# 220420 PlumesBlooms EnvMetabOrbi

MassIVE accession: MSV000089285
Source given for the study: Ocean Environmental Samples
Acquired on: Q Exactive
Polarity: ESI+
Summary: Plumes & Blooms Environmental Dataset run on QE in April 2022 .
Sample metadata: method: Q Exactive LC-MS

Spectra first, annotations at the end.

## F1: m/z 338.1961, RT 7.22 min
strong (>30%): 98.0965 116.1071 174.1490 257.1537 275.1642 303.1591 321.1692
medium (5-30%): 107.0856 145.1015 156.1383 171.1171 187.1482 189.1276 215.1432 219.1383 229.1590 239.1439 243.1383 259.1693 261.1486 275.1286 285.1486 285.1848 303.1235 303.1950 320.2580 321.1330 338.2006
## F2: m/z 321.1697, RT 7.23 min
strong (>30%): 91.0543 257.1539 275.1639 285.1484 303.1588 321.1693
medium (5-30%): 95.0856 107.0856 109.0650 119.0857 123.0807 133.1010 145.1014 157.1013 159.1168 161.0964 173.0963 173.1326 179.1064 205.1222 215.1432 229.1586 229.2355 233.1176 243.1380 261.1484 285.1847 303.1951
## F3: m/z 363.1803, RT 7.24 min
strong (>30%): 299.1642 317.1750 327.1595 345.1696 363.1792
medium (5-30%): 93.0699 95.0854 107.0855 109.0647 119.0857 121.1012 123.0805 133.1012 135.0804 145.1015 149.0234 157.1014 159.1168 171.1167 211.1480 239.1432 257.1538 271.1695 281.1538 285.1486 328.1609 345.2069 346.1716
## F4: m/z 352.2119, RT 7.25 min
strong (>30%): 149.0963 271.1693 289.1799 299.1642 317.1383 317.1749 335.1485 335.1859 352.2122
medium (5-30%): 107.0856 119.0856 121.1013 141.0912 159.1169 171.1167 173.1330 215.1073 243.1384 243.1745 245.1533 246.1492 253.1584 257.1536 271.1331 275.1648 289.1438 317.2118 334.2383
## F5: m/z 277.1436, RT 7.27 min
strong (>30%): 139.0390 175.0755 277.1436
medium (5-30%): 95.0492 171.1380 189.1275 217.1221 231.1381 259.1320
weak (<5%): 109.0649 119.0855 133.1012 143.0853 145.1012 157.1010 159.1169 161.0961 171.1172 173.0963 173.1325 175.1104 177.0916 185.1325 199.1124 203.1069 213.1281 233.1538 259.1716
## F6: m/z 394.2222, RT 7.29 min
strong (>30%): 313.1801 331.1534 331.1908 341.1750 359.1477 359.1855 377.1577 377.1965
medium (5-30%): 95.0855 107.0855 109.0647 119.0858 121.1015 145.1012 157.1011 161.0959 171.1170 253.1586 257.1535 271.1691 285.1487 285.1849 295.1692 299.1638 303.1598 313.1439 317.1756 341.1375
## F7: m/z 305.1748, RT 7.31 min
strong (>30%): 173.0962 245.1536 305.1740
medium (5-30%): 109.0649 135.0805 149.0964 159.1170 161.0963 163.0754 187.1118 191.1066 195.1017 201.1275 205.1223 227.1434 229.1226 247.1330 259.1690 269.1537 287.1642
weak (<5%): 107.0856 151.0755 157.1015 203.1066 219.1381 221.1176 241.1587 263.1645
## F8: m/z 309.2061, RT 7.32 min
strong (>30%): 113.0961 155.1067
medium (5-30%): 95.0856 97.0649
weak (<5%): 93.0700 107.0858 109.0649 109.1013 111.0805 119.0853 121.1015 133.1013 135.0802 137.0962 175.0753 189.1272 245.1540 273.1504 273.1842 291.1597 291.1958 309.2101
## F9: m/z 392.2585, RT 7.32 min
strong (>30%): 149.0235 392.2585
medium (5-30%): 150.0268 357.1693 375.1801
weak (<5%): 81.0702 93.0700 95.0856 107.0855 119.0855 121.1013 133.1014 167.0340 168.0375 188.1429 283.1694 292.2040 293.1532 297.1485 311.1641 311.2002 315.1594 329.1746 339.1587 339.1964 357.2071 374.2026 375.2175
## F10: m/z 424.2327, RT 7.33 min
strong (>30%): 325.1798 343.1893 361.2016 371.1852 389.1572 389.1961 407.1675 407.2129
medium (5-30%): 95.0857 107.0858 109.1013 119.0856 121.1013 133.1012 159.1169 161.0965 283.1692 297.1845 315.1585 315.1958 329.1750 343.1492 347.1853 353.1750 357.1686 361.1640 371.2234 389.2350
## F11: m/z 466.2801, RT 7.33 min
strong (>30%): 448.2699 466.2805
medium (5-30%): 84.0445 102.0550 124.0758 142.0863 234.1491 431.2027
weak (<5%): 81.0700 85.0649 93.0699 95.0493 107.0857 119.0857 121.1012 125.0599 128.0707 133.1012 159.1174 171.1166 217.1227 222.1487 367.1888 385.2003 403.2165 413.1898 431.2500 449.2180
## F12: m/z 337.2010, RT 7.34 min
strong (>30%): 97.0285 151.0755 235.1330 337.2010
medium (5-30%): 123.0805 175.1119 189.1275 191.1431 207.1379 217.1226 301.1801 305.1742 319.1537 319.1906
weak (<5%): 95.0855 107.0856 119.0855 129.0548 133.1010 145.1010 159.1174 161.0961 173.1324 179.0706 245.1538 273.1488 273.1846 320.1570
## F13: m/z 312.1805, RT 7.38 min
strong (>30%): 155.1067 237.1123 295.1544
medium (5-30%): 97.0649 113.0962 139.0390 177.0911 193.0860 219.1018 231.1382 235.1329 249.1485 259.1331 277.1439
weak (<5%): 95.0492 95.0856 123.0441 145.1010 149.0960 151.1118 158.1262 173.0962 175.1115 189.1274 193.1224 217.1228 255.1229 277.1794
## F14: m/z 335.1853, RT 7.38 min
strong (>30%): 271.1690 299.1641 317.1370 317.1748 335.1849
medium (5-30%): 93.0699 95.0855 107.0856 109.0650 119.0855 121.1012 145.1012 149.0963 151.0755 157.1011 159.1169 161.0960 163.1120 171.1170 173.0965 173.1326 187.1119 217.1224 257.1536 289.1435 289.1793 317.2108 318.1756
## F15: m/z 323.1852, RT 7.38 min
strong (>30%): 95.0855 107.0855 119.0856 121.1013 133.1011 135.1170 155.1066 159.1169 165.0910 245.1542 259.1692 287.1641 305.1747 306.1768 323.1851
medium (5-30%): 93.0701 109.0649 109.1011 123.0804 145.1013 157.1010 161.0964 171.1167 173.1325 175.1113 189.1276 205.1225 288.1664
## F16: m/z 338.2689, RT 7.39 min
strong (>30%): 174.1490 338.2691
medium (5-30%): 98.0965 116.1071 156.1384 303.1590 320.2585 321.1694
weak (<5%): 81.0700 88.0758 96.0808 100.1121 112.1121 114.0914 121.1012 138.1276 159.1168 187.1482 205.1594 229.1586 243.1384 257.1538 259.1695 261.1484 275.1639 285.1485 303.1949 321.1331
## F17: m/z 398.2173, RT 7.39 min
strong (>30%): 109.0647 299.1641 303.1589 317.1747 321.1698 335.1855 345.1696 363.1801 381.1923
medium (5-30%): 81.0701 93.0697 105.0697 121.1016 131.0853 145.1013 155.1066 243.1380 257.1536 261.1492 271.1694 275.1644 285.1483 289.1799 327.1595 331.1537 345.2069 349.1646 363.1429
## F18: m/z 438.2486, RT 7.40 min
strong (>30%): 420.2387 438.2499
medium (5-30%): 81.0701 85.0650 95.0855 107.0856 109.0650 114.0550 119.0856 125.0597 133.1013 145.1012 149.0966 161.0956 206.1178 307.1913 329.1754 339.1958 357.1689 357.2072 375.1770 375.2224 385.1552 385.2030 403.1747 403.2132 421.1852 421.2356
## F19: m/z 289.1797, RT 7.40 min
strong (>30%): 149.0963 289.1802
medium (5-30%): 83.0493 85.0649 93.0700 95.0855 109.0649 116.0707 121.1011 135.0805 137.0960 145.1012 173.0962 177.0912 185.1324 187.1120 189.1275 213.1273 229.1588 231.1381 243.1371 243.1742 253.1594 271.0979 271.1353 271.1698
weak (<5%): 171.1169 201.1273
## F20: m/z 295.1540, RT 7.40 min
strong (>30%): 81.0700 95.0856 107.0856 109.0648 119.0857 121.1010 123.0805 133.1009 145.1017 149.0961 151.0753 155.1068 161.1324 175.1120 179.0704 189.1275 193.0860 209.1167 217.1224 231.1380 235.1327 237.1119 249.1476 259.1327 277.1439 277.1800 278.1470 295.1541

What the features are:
F1 (338.1961): The ion is C18H28NO5+. Confidence 1.00.
Annotated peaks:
  107.0856 C8H11+
  145.1015 C11H13+
  156.1383 C9H18NO+
  171.1171 C13H15+
  174.1490 C9H20NO2+
  187.1482 C14H19+
  189.1276 C13H17O+
  215.1432 C15H19O+
  219.1383 C14H19O2+
  229.1590 C16H21O+
  239.1439 C17H19O+ loss of CH9NO4
  243.1383 C16H19O2+ loss of C2H9NO3
  257.1537 C17H21O2+ loss of CH7NO3
  259.1693 C17H23O2+ loss of CH5NO3
  261.1486 C16H21O3+ loss of C2H7NO2
  275.1286 C16H19O4+ loss of C2H9NO
  275.1642 C17H23O3+ loss of CH5NO2
  285.1486 C18H21O3+ loss of 2 H2O + NH3
  303.1591 C18H23O4+ loss of H2O + NH3
  321.1692 C18H25O5+ loss of NH3
F2 (321.1697): The ion is C18H25O5+.
Annotated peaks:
  91.0543 C7H7+
  95.0856 C7H11+
  107.0856 C8H11+
  109.0650 C7H9O+
  119.0857 C9H11+
  123.0807 C8H11O+
  133.1010 C10H13+
  145.1014 C11H13+
  157.1013 C12H13+
  159.1168 C12H15+
  161.0964 C11H13O+
  173.0963 C12H13O+
  173.1326 C13H17+
  179.1064 C11H15O2+
  205.1222 C13H17O2+
  215.1432 C15H19O+
  229.1586 C16H21O+ loss of C2H4O4
  233.1176 C14H17O3+ loss of C4H8O2
  243.1380 C16H19O2+ loss of C2H6O3
  257.1539 C17H21O2+ loss of CH2O2 + H2O
  261.1484 C16H21O3+ loss of C2H4O2
  275.1639 C17H23O3+ loss of CH2O2
  285.1484 C18H21O3+ loss of 2 H2O
  303.1588 C18H23O4+ loss of H2O
  321.1693 C18H25O5+ (precursor)
F3 (363.1803): The ion is C20H27O6+.
Annotated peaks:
  93.0699 C7H9+
  95.0854 C7H11+
  107.0855 C8H11+
  109.0647 C7H9O+
  119.0857 C9H11+
  121.1012 C9H13+
  123.0805 C8H11O+
  133.1012 C10H13+
  135.0804 C9H11O+
  145.1015 C11H13+
  149.0234 C8H5O3+
  157.1014 C12H13+
  159.1168 C12H15+
  171.1167 C13H15+
  211.1480 C16H19+
  239.1432 C17H19O+
  257.1538 C17H21O2+
  271.1695 C18H23O2+ loss of C2H4O4
  281.1538 C19H21O2+ loss of CH6O4
  285.1486 C18H21O3+ loss of C2H6O3
  299.1642 C19H23O3+ loss of CH2O2 + H2O
  317.1750 C19H25O4+ loss of CH2O2
  327.1595 C20H23O4+ loss of 2 H2O
  345.1696 C20H25O5+ loss of H2O
  363.1792 C20H27O6+ (precursor)
F4 (352.2119): C19H30NO5+; most likely C19H26O5 as [M+NH4]+. No structure assigned.
Annotated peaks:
  107.0856 C8H11+
  119.0856 C9H11+
  121.1013 C9H13+
  141.0912 C8H13O2+
  149.0963 C10H13O+
  159.1169 C12H15+
  171.1167 C13H15+
  173.1330 C13H17+
  243.1384 C16H19O2+
  243.1745 C17H23O+
  245.1533 C16H21O2+
  246.1492 C15H20NO2+
  253.1584 C18H21O+ loss of CH9NO4
  257.1536 C17H21O2+ loss of C2H9NO3
  271.1331 C17H19O3+ loss of C2H11NO2
  271.1693 C18H23O2+ loss of CH7NO3
  275.1648 C17H23O3+ loss of C2H7NO2
  289.1438 C17H21O4+ loss of C2H9NO
  289.1799 C18H25O3+ loss of CH5NO2
  299.1642 C19H23O3+ loss of 2 H2O + NH3
  317.1749 C19H25O4+ loss of H2O + NH3
  335.1859 C19H27O5+ loss of NH3
  352.2122 C19H30NO5+ (precursor)
F5 (277.1436): The ion is C16H21O4+.
Annotated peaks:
  95.0492 C6H7O+
  109.0649 C7H9O+
  119.0855 C9H11+
  133.1012 C10H13+
  139.0390 C7H7O3+
  143.0853 C11H11+
  145.1012 C11H13+
  157.1010 C12H13+
  159.1169 C12H15+
  161.0961 C11H13O+
  171.1172 C13H15+
  173.0963 C12H13O+
  173.1325 C13H17+
  175.0755 C11H11O2+
  177.0916 C11H13O2+
  185.1325 C14H17+ loss of C2H4O4
  189.1275 C13H17O+ loss of C3H4O3
  199.1124 C14H15O+ loss of C2H6O3
  203.1069 C13H15O2+ loss of C3H6O2
  213.1281 C15H17O+ loss of CH2O2 + H2O
  217.1221 C14H17O2+ loss of C2H4O2
  231.1381 C15H19O2+ loss of CH2O2
  233.1538 C15H21O2+ loss of CO2
  277.1436 C16H21O4+ (precursor)
F6 (394.2222): C21H32NO6+; most likely C21H28O6 as [M+NH4]+. No structure assigned. Confidence 0.97.
Annotated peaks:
  95.0855 C7H11+
  107.0855 C8H11+
  109.0647 C7H9O+
  119.0858 C9H11+
  121.1015 C9H13+
  145.1012 C11H13+
  157.1011 C12H13+
  161.0959 C11H13O+
  171.1170 C13H15+
  253.1586 C18H21O+
  257.1535 C17H21O2+
  271.1691 C18H23O2+
  285.1487 C18H21O3+
  285.1849 C19H25O2+
  295.1692 C20H23O2+ loss of CH9NO4
  299.1638 C19H23O3+ loss of C2H9NO3
  303.1598 C18H23O4+ loss of C3H9NO2
  313.1439 C19H21O4+ loss of C2H11NO2
  313.1801 C20H25O3+ loss of CH7NO3
  317.1756 C19H25O4+ loss of C2H7NO2
  331.1534 C19H23O5+ loss of C2H9NO
  331.1908 C20H27O4+ loss of CH5NO2
  341.1750 C21H25O4+ loss of 2 H2O + NH3
  359.1855 C21H27O5+ loss of H2O + NH3
  377.1965 C21H29O6+ loss of NH3
F7 (305.1748): The ion is C18H25O4+.
Annotated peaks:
  107.0856 C8H11+
  109.0649 C7H9O+
  135.0805 C9H11O+
  149.0964 C10H13O+
  151.0755 C9H11O2+
  157.1015 C12H13+
  159.1170 C12H15+
  161.0963 C11H13O+
  163.0754 C10H11O2+
  173.0962 C12H13O+
  187.1118 C13H15O+
  191.1066 C12H15O2+
  195.1017 C11H15O3+
  201.1275 C14H17O+
  205.1223 C13H17O2+
  219.1381 C14H19O2+ loss of C4H6O2
  221.1176 C13H17O3+ loss of C5H8O
  227.1434 C16H19O+ loss of C2H6O3
  229.1226 C15H17O2+ loss of C3H8O2
  241.1587 C17H21O+ loss of CH2O2 + H2O
  245.1536 C16H21O2+ loss of C2H4O2
  247.1330 C15H19O3+ loss of C3H6O
  259.1690 C17H23O2+ loss of CH2O2
  263.1645 C16H23O3+ loss of C2H2O
  269.1537 C18H21O2+ loss of 2 H2O
  287.1642 C18H23O3+ loss of H2O
  305.1740 C18H25O4+ (precursor)
F8 (309.2061): The ion is C18H29O4+. Class: Organooxygen compounds. Confidence 0.99.
Annotated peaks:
  95.0856 C7H11+
  97.0649 C6H9O+
  113.0961 C7H13O+
  155.1067 C9H15O2+
F9 (392.2585): Unassigned.
F10 (424.2327): C22H34NO7+; most likely C22H30O7 as [M+NH4]+. No structure assigned.
Annotated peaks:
  95.0857 C7H11+
  107.0858 C8H11+
  109.1013 C8H13+
  119.0856 C9H11+
  121.1013 C9H13+
  133.1012 C10H13+
  159.1169 C12H15+
  161.0965 C11H13O+
  283.1692 C19H23O2+
  297.1845 C20H25O2+
  315.1585 C19H23O4+
  315.1958 C20H27O3+
  325.1798 C21H25O3+ loss of CH9NO4
  329.1750 C20H25O4+ loss of C2H9NO3
  347.1853 C20H27O5+ loss of C2H7NO2
  353.1750 C22H25O4+ loss of H9NO3
  361.1640 C20H25O6+ loss of C2H9NO
  361.2016 C21H29O5+ loss of CH5NO2
  371.1852 C22H27O5+ loss of 2 H2O + NH3
  389.1961 C22H29O6+ loss of H2O + NH3
F11 (466.2801): The ion is C25H40NO7+. Confidence 1.00.
Annotated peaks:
  84.0445 C4H6NO+
  102.0550 C4H8NO2+
  119.0857 C9H11+
  124.0758 C7H10NO+
  125.0599 C7H9O2+
  142.0863 C7H12NO2+
  222.1487 C13H20NO2+
  234.1491 C14H20NO2+
  385.2003 C23H29O5+ loss of C2H11NO2
  448.2699 C25H38NO6+ loss of H2O
  466.2805 C25H40NO7+ (precursor)
F12 (337.2010): The ion is C19H29O5+.
Annotated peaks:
  97.0285 C5H5O2+
  107.0856 C8H11+
  119.0855 C9H11+
  123.0805 C8H11O+
  129.0548 C6H9O3+
  133.1010 C10H13+
  151.0755 C9H11O2+
  161.0961 C11H13O+
  173.1324 C13H17+
  175.1119 C12H15O+
  179.0706 C10H11O3+
  189.1275 C13H17O+
  191.1431 C13H19O+
  207.1379 C13H19O2+
  217.1226 C14H17O2+
  235.1330 C14H19O3+
  245.1538 C16H21O2+ loss of C3H8O3
  273.1488 C17H21O3+ loss of C2H8O2
  273.1846 C18H25O2+ loss of CH2O2 + H2O
  301.1801 C19H25O3+ loss of 2 H2O
  305.1742 C18H25O4+ loss of CH4O
  319.1906 C19H27O4+ loss of H2O
  337.2010 C19H29O5+ (precursor)
F13 (312.1805): C16H26NO5+; most likely C16H22O5 as [M+NH4]+. No structure assigned. Confidence 0.99.
Annotated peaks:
  95.0492 C6H7O+
  95.0856 C7H11+
  97.0649 C6H9O+
  113.0962 C7H13O+
  139.0390 C7H7O3+
  155.1067 C9H15O2+
  177.0911 C11H13O2+
  193.0860 C11H13O3+
  219.1018 C13H15O3+ loss of C3H11NO2
  231.1382 C15H19O2+ loss of CH7NO3
  235.1329 C14H19O3+ loss of C2H7NO2
  237.1123 C13H17O4+ loss of C3H9NO
  249.1485 C15H21O3+ loss of CH5NO2
  255.1229 C13H19O5+ loss of C3H7N
  259.1331 C16H19O3+ loss of 2 H2O + NH3
  277.1439 C16H21O4+ loss of H2O + NH3
  295.1544 C16H23O5+ loss of NH3
F14 (335.1853): The ion is C19H27O5+. May be an in-source fragment of F17.
Annotated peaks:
  93.0699 C7H9+
  95.0855 C7H11+
  107.0856 C8H11+
  109.0650 C7H9O+
  119.0855 C9H11+
  121.1012 C9H13+
  145.1012 C11H13+
  149.0963 C10H13O+
  151.0755 C9H11O2+
  157.1011 C12H13+
  159.1169 C12H15+
  161.0960 C11H13O+
  163.1120 C11H15O+
  171.1170 C13H15+
  173.0965 C12H13O+
  173.1326 C13H17+
  187.1119 C13H15O+
  217.1224 C14H17O2+
  257.1536 C17H21O2+ loss of C2H6O3
  271.1690 C18H23O2+ loss of CH2O2 + H2O
  289.1435 C17H21O4+ loss of C2H6O
  289.1793 C18H25O3+ loss of CH2O2
  299.1641 C19H23O3+ loss of 2 H2O
  317.1748 C19H25O4+ loss of H2O
  335.1849 C19H27O5+ (precursor)
F15 (323.1852): C18H27O5+; most likely C18H26O5 as [M+H]+. No structure assigned. Confidence 0.86.
Annotated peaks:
  93.0701 C7H9+
  95.0855 C7H11+
  107.0855 C8H11+
  109.0649 C7H9O+
  109.1011 C8H13+
  119.0856 C9H11+
  121.1013 C9H13+
  123.0804 C8H11O+
  133.1011 C10H13+
  135.1170 C10H15+
  145.1013 C11H13+
  155.1066 C9H15O2+
  157.1010 C12H13+
  159.1169 C12H15+
  161.0964 C11H13O+
  165.0910 C10H13O2+
  171.1167 C13H15+
  173.1325 C13H17+
  175.1113 C12H15O+
  189.1276 C13H17O+
  205.1225 C13H17O2+
  245.1542 C16H21O2+ loss of C2H6O3
  259.1692 C17H23O2+ loss of CH2O2 + H2O
  287.1641 C18H23O3+ loss of 2 H2O
  305.1747 C18H25O4+ loss of H2O
  323.1851 C18H27O5+ (precursor)
F16 (338.2689): C20H36NO3+; most likely C20H35NO3 as [M+H]+. No structure assigned.
Annotated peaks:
  81.0700 C6H9+
  88.0758 C4H10NO+
  96.0808 C6H10N+
  98.0965 C6H12N+
  100.1121 C6H14N+
  112.1121 C7H14N+
  114.0914 C6H12NO+
  116.1071 C6H14NO+
  138.1276 C9H16N+
  156.1384 C9H18NO+
  174.1490 C9H20NO2+
  320.2585 C20H34NO2+ loss of H2O
  338.2691 C20H36NO3+ (precursor)
F17 (398.2173): C20H32NO7+; most likely C20H28O7 as [M+NH4]+. No structure assigned.
Annotated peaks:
  81.0701 C6H9+
  93.0697 C7H9+
  105.0697 C8H9+
  109.0647 C7H9O+
  121.1016 C9H13+
  131.0853 C10H11+
  145.1013 C11H13+
  155.1066 C9H15O2+
  257.1536 C17H21O2+
  261.1492 C16H21O3+
  271.1694 C18H23O2+
  275.1644 C17H23O3+
  285.1483 C18H21O3+
  289.1799 C18H25O3+
  299.1641 C19H23O3+ loss of CH9NO4
  303.1589 C18H23O4+ loss of C2H9NO3
  317.1747 C19H25O4+ loss of CH7NO3
  321.1698 C18H25O5+ loss of C2H7NO2
  327.1595 C20H23O4+ loss of H9NO3
  331.1537 C19H23O5+ loss of CH9NO2
  335.1855 C19H27O5+ loss of CH5NO2
  345.1696 C20H25O5+ loss of 2 H2O + NH3
  349.1646 C19H25O6+ loss of CH7NO
  363.1801 C20H27O6+ loss of H2O + NH3
F18 (438.2486): Best ion formula, uncertain: C23H36NO7+. Confidence 0.75.
Annotated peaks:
  81.0701 C6H9+
  85.0650 C5H9O+
  95.0855 C7H11+
  107.0856 C8H11+
  109.0650 C7H9O+
  114.0550 C5H8NO2+
  119.0856 C9H11+
  125.0597 C7H9O2+
  133.1013 C10H13+
  145.1012 C11H13+
  149.0966 C10H13O+
  161.0956 C11H13O+
  206.1178 C12H16NO2+
  307.1913 C18H27O4+
  329.1754 C20H25O4+
  339.1958 C22H27O3+ loss of CH9NO4
  357.1689 C21H25O5+ loss of C2H11NO2
  357.2072 C22H29O4+ loss of CH7NO3
  420.2387 C23H34NO6+ loss of H2O
  438.2499 C23H36NO7+ (precursor)
F19 (289.1797): The ion is C18H25O3+.
Annotated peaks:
  83.0493 C5H7O+
  85.0649 C5H9O+
  93.0700 C7H9+
  95.0855 C7H11+
  109.0649 C7H9O+
  121.1011 C9H13+
  135.0805 C9H11O+
  137.0960 C9H13O+
  145.1012 C11H13+
  149.0963 C10H13O+
  171.1169 C13H15+
  173.0962 C12H13O+
  177.0912 C11H13O2+
  185.1324 C14H17+
  187.1120 C13H15O+
  189.1275 C13H17O+
  201.1273 C14H17O+ loss of C4H8O2
  213.1273 C15H17O+ loss of C3H8O2
  229.1588 C16H21O+ loss of C2H4O2
  231.1381 C15H19O2+ loss of C3H6O
  243.1742 C17H23O+ loss of CH2O2
  253.1594 C18H21O+ loss of 2 H2O
  271.1698 C18H23O2+ loss of H2O
  289.1802 C18H25O3+ (precursor)
F20 (295.1540): The ion is C16H23O5+. Confidence 1.00.
Annotated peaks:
  81.0700 C6H9+
  95.0856 C7H11+
  107.0856 C8H11+
  109.0648 C7H9O+
  119.0857 C9H11+
  121.1010 C9H13+
  123.0805 C8H11O+
  133.1009 C10H13+
  145.1017 C11H13+
  149.0961 C10H13O+
  151.0753 C9H11O2+
  155.1068 C9H15O2+
  161.1324 C12H17+
  175.1120 C12H15O+
  179.0704 C10H11O3+
  189.1275 C13H17O+
  193.0860 C11H13O3+
  209.1167 C12H17O3+ loss of C4H6O2
  217.1224 C14H17O2+ loss of C2H6O3
  231.1380 C15H19O2+ loss of CH2O2 + H2O
  235.1327 C14H19O3+ loss of C2H4O2
  237.1119 C13H17O4+ loss of C3H6O
  259.1327 C16H19O3+ loss of 2 H2O
  277.1439 C16H21O4+ loss of H2O
  295.1541 C16H23O5+ (precursor)
